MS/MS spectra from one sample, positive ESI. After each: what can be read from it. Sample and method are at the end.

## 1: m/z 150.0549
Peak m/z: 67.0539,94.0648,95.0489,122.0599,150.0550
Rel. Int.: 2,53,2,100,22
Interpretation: Assigned ions: 122.0599 C7H8NO+, 94.0648 C6H8N+. The ion is C8H8NO2+. Class: Pyridines and derivatives. Confidence 1.00. RT 0.9 min.

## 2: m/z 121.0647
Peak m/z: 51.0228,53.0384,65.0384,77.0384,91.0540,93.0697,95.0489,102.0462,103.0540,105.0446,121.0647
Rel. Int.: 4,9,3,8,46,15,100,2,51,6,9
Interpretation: Main product ions: 103.0540 C8H7+, 95.0489 C6H7O+, 91.0540 C7H7+. The ion is C8H9O+. Confidence 1.00. RT 1.2 min.

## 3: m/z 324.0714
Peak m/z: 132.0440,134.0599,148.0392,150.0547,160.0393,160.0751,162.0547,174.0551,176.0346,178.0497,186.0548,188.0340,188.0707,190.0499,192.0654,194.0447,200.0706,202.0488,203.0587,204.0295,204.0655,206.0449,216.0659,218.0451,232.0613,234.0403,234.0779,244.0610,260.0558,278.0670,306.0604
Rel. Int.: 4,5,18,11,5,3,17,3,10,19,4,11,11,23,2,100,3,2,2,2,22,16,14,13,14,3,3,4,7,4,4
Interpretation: Peaks explained: 204.0655 C11H10NO3+, 194.0447 C9H8NO4+, 190.0499 C10H8NO3+. Ion C14H14NO8+, likely [M+H]+ of C14H13NO8; structure open. Confidence 0.82. RT 1.0 min.

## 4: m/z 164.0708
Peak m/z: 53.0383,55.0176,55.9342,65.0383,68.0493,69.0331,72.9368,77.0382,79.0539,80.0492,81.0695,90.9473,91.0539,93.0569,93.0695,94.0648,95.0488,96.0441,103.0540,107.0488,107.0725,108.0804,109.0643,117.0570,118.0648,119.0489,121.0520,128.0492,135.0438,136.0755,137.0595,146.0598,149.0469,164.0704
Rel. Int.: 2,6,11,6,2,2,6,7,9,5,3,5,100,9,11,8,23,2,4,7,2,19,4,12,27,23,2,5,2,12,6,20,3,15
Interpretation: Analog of Jineol (Oc1cnc2c(O)cccc2c1); mass difference +2.0157, +H2. Formula C9H9NO2, [M+H]+. The scaffold is a hypothesis. RT 0.9 min.

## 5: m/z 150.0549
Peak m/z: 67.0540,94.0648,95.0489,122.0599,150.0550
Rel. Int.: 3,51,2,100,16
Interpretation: The ion is C8H8NO2+. Class: Pyridines and derivatives. Confidence 1.00. RT 1.0 min.

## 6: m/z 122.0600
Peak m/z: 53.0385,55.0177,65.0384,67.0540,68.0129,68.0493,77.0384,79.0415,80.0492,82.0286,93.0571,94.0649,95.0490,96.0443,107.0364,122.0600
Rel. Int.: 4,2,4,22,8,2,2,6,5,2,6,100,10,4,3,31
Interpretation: Fragment formulas: 95.0490 C6H7O+, 94.0649 C6H8N+, 68.0129 C3H2NO+, 67.0540 C5H7+. The ion is C7H8NO+. Confidence 1.00. RT 1.4 min.

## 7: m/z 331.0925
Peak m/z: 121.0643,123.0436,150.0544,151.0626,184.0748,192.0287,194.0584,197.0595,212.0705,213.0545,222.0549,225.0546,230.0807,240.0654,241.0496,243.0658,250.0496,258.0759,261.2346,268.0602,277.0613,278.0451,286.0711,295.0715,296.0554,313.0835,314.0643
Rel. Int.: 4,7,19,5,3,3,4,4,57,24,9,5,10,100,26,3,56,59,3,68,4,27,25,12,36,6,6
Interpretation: Peaks explained: 268.0602 C15H10NO4+, 258.0759 C14H12NO4+, 240.0654 C14H10NO3+, 212.0705 C13H10NO2+. Ion C16H15N2O6+, likely [M+H]+ of C16H14N2O6; structure open. Confidence 0.97. RT 1.2 min.

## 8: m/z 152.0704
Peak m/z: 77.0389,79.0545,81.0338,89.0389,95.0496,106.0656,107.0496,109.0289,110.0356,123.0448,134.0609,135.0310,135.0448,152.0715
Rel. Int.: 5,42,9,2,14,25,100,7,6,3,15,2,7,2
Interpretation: Main product ions: 107.0496 C7H7O+, 106.0656 C7H8N+, 95.0496 C6H7O+, 79.0545 C6H7+. The ion is C8H10NO2+. Class: Phenols. Confidence 1.00. RT 0.8 min.
Structure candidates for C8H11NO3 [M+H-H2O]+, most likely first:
- Norepinephrine, NCC(O)c1ccc(O)c(O)c1 17%
- 2-(2-amino-1-hydroxyethyl)benzene-1,4-diol, NCC(O)c1cc(O)ccc1O 3%
- something else 80%

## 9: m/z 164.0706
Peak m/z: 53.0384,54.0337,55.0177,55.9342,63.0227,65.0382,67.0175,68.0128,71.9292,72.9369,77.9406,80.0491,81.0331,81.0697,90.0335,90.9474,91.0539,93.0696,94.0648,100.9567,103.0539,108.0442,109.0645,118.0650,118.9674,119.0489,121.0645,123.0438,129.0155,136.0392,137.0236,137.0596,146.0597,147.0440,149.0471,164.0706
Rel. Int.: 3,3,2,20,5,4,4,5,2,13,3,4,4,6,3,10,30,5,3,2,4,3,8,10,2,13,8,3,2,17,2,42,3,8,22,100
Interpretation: Main product ions: 137.0596 C8H9O2+, 136.0392 C7H6NO2+, 119.0489 C8H7O+, 91.0539 C7H7+. The ion is C9H10NO2+. Confidence 0.99. RT 1.1 min.

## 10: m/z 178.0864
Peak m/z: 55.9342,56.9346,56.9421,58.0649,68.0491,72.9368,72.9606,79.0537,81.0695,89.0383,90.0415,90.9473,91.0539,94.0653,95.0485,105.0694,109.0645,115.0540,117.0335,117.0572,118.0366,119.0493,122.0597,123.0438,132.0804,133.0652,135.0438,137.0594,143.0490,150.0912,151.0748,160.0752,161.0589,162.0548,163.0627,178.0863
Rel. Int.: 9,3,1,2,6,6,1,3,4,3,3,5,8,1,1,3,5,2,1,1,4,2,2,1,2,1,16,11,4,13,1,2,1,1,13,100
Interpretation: The ion is C10H12NO2+. Confidence 1.00. RT 1.4 min.

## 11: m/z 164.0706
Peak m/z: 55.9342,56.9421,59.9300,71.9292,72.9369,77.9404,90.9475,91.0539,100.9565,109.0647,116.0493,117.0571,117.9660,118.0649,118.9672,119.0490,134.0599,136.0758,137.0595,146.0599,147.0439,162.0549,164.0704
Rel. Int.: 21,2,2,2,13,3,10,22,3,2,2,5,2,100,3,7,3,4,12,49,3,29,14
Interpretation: Fragment formulas: 146.0599 C9H8NO+, 118.0649 C8H8N+. The ion is C9H10NO2+. Confidence 1.00. RT 1.3 min.
Structure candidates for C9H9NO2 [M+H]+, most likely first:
- 3,4-dihydroisoquinoline-6,7-diol, Oc1cc2c(cc1O)CCN=C2 16%
- 3,4-dihydroisoquinoline-7,8-diol, Oc1ccc2c(c1O)C=NCC2 7%
- something else 77%

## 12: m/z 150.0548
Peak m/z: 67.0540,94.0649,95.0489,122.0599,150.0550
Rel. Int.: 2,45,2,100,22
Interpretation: Main product ions: 122.0599 C7H8NO+, 94.0649 C6H8N+. The ion is C8H8NO2+. Confidence 1.00. RT 1.4 min.
Structure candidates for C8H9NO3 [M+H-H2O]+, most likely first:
- Pyridoxal, Cc1ncc(CO)c(C=O)c1O 16%
- something else 84%

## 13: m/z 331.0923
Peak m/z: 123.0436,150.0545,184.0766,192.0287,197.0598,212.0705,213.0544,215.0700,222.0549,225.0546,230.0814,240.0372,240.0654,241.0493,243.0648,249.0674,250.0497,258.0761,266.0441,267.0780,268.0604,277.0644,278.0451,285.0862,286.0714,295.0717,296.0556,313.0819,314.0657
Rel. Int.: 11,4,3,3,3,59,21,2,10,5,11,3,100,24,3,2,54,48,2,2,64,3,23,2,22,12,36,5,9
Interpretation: Ion C16H15N2O6+, likely [M+H]+ of C16H14N2O6; structure open. Confidence 0.97. RT 1.0 min.

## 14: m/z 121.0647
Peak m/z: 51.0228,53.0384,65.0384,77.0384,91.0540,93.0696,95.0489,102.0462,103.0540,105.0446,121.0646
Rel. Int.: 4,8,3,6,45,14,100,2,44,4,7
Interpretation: The ion is C8H9O+. Confidence 1.00. RT 1.0 min.

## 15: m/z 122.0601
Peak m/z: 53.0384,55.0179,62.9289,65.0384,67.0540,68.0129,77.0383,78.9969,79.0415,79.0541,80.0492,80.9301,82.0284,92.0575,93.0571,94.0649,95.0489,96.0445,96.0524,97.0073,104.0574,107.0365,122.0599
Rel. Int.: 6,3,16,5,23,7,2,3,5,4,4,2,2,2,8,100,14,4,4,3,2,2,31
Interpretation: Assigned ions: 95.0489 C6H7O+, 94.0649 C6H8N+, 68.0129 C3H2NO+, 67.0540 C5H7+, 65.0384 C5H5+, 53.0384 C4H5+. The ion is C7H8NO+. Confidence 1.00. RT 0.9 min.

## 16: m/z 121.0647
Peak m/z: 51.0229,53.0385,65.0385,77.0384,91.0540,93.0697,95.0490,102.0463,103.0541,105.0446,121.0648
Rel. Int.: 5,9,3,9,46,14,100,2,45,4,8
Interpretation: Assigned ions: 103.0541 C8H7+, 95.0490 C6H7O+, 93.0697 C7H9+, 91.0540 C7H7+, 77.0384 C6H5+, 53.0385 C4H5+. The ion is C8H9O+. Confidence 1.00. RT 1.1 min.

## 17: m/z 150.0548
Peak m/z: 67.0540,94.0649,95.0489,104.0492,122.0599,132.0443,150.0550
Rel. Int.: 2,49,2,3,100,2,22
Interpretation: The ion is C8H8NO2+. Confidence 1.00. RT 1.4 min.

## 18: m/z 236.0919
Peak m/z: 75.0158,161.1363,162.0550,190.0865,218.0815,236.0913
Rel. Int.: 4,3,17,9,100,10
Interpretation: Peaks explained: 218.0815 C12H12NO3+, 190.0865 C11H12NO2+, 162.0550 C9H8NO2+. The ion is C12H14NO4+. Confidence 1.00. RT 1.0 min.

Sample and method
Sample origin: Piper
MS platform: Orbitrap ID-X
Preparation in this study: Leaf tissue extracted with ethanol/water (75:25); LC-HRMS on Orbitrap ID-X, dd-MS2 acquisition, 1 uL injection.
Run details: extract: ethanol/water 75:25; method: LC-HRMS Orbitrap ID-X, dd-MS2, 1 uL injection; material: leaf
Data set: Piper Plants LC-HRMS Screening
